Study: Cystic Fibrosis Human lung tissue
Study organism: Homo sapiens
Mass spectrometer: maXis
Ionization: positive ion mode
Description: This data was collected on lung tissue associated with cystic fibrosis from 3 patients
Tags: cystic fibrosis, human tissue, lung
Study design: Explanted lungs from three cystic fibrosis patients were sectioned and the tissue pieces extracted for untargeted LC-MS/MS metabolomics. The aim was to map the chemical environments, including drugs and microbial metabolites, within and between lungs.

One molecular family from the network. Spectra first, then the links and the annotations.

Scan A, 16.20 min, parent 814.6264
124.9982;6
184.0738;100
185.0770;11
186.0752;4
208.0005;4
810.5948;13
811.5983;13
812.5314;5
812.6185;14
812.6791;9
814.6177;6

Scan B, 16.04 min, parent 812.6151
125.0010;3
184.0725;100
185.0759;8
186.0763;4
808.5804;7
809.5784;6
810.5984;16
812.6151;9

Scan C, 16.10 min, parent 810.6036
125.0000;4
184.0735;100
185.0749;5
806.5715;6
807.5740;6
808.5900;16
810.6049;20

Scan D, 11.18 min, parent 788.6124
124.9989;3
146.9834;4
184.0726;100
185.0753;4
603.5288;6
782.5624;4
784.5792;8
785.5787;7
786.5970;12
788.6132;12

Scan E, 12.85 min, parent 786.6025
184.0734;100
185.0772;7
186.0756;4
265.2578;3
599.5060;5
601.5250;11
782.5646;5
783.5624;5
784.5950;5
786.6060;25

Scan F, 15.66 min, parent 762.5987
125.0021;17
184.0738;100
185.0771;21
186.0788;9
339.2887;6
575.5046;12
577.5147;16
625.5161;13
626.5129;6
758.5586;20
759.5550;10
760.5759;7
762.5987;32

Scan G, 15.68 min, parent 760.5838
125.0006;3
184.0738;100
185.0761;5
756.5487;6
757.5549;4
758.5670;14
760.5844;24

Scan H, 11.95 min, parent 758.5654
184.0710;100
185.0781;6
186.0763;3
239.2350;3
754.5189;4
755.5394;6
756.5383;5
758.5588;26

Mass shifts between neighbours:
C to B: +2.0115, +H2
B to A: +2.0114, +H2
E to B: +26.0126, +C2H2
G to C: +50.0198, +C4H2
F to E: +24.0038, +C2
H to G: +2.0184, +H2
G to D: +28.0286, +C2H4

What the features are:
B: Level 3: PC 38:3 | C46H86NO8P | [M+H]+. Sum composition; the individual chains are not resolved.
C: C46H85NO8P+; most likely C46H84NO8P as [M+H]+. No structure assigned. Class: Glycerophospholipids.
A: C46H89NO8P+; most likely C46H88NO8P as [M+H]+. No structure assigned. Class: Glycerophospholipids. Confidence 0.95.
E: The ion is C44H85NO8P+. Class: Glycerophospholipids. Confidence 1.00.
G: C42H83NO8P+; most likely C42H82NO8P as [M+H]+. No structure assigned. Class: Glycerophospholipids.
F: PC 34:0, C42H84NO8P, [M+H]+; phosphatidylcholine by its class-specific fragments.
H: Level 3: PC 34:2 | C42H80NO8P | [M+H]+.
D: C44H87NO8P+; most likely C44H86NO8P as [M+H]+. No structure assigned. Class: Glycerophospholipids.
